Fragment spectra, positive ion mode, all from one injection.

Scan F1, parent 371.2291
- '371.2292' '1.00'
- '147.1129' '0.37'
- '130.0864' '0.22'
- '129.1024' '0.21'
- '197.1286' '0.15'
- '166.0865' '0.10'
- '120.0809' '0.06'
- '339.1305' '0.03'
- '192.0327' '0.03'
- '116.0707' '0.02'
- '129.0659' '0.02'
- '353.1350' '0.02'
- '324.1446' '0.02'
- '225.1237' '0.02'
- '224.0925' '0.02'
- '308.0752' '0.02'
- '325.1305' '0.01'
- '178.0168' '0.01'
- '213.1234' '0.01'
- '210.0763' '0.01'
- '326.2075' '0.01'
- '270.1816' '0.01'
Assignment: Likely formula C17H30N4O5 ([M+H]+, ion C17H31N4O5+). Retention time: 0.6 min.
Annotated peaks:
  371.2292 C17H31N4O5+ precursor
  225.1237 C11H17N2O3+
  224.0925 C11H14NO4+
  197.1286 C10H17N2O2+
  166.0865 C9H12NO2+
  147.1129 C6H15N2O2+
  130.0864 C6H12NO2+
  129.1024 C6H13N2O+
  129.0659 C5H9N2O2+
  120.0809 C8H10N+
  116.0707 C5H10NO2+
Structure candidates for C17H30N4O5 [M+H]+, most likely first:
  Pyroglutamylisoleucyllysine, CCC(C)C(NC(=O)C1CCC(=O)N1)C(=O)NC(CCCCN)C(=O)O (0.24)
  PyroGlu-Leu-Lys, CC(C)CC(NC(=O)C1CCC(=O)N1)C(=O)NC(CCCCN)C(=O)O (0.18)
  other (0.58)

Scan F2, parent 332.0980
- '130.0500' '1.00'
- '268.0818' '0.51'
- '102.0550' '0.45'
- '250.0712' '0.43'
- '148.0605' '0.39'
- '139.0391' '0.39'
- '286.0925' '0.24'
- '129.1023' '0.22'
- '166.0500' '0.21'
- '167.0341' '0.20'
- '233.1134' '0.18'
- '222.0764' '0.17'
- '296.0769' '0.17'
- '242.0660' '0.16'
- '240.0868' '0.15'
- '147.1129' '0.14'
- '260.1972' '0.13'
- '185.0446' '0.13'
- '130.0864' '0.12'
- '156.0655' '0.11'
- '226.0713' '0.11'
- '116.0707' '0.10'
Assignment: Composition C13H18NO9+; not identified further. Likely class: Carboxylic acids and derivatives. Retention time: 0.6 min.
Annotated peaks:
  296.0769 C13H14NO7+
  286.0925 C12H16NO7+
  268.0818 C12H14NO6+
  250.0712 C12H12NO5+
  242.0660 C10H12NO6+
  240.0868 C11H14NO5+
  226.0713 C10H12NO5+
  222.0764 C11H12NO4+
  185.0446 C8H9O5+
  167.0341 C8H7O4+
  166.0500 C8H8NO3+
  156.0655 C7H10NO3+
  148.0605 C5H10NO4+
  139.0391 C7H7O3+
  130.0864 C6H12NO2+
  130.0500 C5H8NO3+
  116.0707 C5H10NO2+
  102.0550 C4H8NO2+

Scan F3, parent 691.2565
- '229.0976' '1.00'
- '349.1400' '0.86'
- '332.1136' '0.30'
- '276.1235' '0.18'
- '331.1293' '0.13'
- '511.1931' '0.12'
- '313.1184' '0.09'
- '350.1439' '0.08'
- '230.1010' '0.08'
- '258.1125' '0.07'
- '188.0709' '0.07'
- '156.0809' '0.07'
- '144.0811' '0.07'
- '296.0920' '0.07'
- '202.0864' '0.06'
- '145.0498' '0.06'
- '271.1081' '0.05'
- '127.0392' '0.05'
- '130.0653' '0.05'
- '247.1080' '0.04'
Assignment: Likely formula C29H42N2O17 ([M+H]+, ion C29H43N2O17+). Retention time: 0.8 min.
Annotated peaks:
  511.1931 C23H31N2O11+
  349.1400 C17H21N2O6+
  332.1136 C17H18NO6+
  331.1293 C17H19N2O5+
  313.1184 C17H17N2O4+
  296.0920 C17H14NO4+
  276.1235 C15H18NO4+
  271.1081 C15H15N2O3+
  258.1125 C15H16NO3+
  247.1080 C13H15N2O3+
  229.0976 C13H13N2O2+
  202.0864 C12H12NO2+
  188.0709 C11H10NO2+
  156.0809 C11H10N+
  145.0498 C6H9O4+
  144.0811 C10H10N+
  130.0653 C9H8N+
  127.0392 C6H7O3+

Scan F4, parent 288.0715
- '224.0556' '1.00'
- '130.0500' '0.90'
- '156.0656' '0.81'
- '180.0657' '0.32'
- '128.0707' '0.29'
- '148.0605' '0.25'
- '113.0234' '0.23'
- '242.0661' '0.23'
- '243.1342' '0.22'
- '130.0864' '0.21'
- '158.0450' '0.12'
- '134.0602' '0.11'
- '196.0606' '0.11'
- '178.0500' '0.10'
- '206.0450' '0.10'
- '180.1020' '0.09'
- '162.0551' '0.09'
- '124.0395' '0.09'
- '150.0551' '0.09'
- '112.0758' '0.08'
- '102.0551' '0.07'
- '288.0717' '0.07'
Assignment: Composition C11H14NO8+; not identified further. Retention time: 0.6 min.
Annotated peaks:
  288.0717 C11H14NO8+ precursor
  242.0661 C10H12NO6+
  224.0556 C10H10NO5+
  206.0450 C10H8NO4+
  196.0606 C9H10NO4+
  180.0657 C9H10NO3+
  178.0500 C9H8NO3+
  162.0551 C9H8NO2+
  158.0450 C6H8NO4+
  156.0656 C7H10NO3+
  150.0551 C8H8NO2+
  148.0605 C5H10NO4+
  134.0602 C8H8NO+
  130.0500 C5H8NO3+
  128.0707 C6H10NO2+
  124.0395 C6H6NO2+
  113.0234 C5H5O3+
  112.0758 C6H10NO+
  102.0551 C4H8NO2+

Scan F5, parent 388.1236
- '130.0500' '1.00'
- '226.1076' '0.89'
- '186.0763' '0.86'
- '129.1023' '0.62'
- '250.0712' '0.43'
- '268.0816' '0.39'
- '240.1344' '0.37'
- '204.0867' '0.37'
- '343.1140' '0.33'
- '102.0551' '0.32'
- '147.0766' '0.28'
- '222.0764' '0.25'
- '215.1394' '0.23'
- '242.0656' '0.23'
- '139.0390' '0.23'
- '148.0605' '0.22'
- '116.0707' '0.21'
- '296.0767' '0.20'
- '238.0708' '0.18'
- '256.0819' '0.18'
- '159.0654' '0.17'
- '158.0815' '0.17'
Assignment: Composition C16H22NO10+; not identified further. Another ion of the same compound would help confirm this. Retention time: 0.6 min.
Annotated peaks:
  296.0767 C13H14NO7+
  268.0816 C12H14NO6+
  256.0819 C11H14NO6+
  250.0712 C12H12NO5+
  242.0656 C10H12NO6+
  238.0708 C11H12NO5+
  226.1076 C11H16NO4+
  222.0764 C11H12NO4+
  204.0867 C8H14NO5+
  186.0763 C8H12NO4+
  159.0654 C7H11O4+
  158.0815 C7H12NO3+
  148.0605 C5H10NO4+
  139.0390 C7H7O3+
  130.0500 C5H8NO3+
  116.0707 C5H10NO2+
  102.0551 C4H8NO2+

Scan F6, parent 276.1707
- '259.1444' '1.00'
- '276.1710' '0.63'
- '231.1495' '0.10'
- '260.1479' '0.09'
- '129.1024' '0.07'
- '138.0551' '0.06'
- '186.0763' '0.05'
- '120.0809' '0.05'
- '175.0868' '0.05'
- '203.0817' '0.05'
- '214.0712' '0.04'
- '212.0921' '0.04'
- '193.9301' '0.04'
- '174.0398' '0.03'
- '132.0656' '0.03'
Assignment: Composition C15H22N3O2+; not identified further. Likely class: Carboxylic acids and derivatives. Retention time: 0.7 min.
Annotated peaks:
  276.1710 C15H22N3O2+ precursor
  259.1444 C15H19N2O2+
  231.1495 C14H19N2O+
  203.0817 C11H11N2O2+
  175.0868 C10H11N2O+
  138.0551 C7H8NO2+
  129.1024 C6H13N2O+
  120.0809 C8H10N+
Structure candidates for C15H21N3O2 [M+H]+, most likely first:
  3-(4-aminobutyl)-6-benzylpiperazine-2,5-dione, NCCCCC1NC(=O)C(Cc2ccccc2)NC1=O (0.39)
  other (0.61)

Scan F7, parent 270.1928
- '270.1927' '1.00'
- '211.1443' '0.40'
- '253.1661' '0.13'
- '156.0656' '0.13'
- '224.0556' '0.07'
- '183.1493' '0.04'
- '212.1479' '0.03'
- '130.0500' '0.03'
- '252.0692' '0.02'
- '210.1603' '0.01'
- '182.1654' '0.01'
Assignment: Likely formula C12H23N5O2 ([M+H]+, ion C12H24N5O2+). Retention time: 0.7 min.
Annotated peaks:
  270.1927 C12H24N5O2+ precursor
  253.1661 C12H21N4O2+
  211.1443 C11H19N2O2+
  183.1493 C10H19N2O+
Structure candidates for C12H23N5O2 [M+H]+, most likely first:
  cyclo(L-Leu-Arg), CC(C)CC1NC(=O)C(CCCNC(=N)N)NC1=O (0.43)
  CCC(C)C1NC(=O)C(CCCNC(=N)N)NC1=O (in silico) (0.04)
  other (0.53)

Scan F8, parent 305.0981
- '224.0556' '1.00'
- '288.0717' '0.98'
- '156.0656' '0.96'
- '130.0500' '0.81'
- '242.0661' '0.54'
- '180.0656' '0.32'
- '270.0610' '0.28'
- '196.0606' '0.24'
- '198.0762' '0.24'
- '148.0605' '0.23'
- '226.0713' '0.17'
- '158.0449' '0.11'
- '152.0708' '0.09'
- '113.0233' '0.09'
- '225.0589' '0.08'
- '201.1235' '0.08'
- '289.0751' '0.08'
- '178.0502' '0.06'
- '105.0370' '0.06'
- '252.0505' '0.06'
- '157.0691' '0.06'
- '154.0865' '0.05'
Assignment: Likely formula C11H13NO8 ([M+NH4]+, ion C11H17N2O8+). Retention time: 0.6 min.
Annotated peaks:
  288.0717 C11H14NO8+
  270.0610 C11H12NO7+
  252.0505 C11H10NO6+
  242.0661 C10H12NO6+
  226.0713 C10H12NO5+
  224.0556 C10H10NO5+
  198.0762 C9H12NO4+
  196.0606 C9H10NO4+
  180.0656 C9H10NO3+
  178.0502 C9H8NO3+
  158.0449 C6H8NO4+
  156.0656 C7H10NO3+
  154.0865 C8H12NO2+
  152.0708 C8H10NO2+
  148.0605 C5H10NO4+
  130.0500 C5H8NO3+
  113.0233 C5H5O3+

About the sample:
Species: Streptomyces sp. OK228
Instrument: Q Exactive
Preparation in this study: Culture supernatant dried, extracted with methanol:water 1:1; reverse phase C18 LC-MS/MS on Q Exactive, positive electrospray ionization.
Sample: material: culture supernatant; strain: Streptomyces sp. OK228; method: C18 reverse phase, positive mode, Q Exactive; medium: R2A; extract: methanol-water (1:1)
Data set: Populus trees 153 microbial isolates
Repository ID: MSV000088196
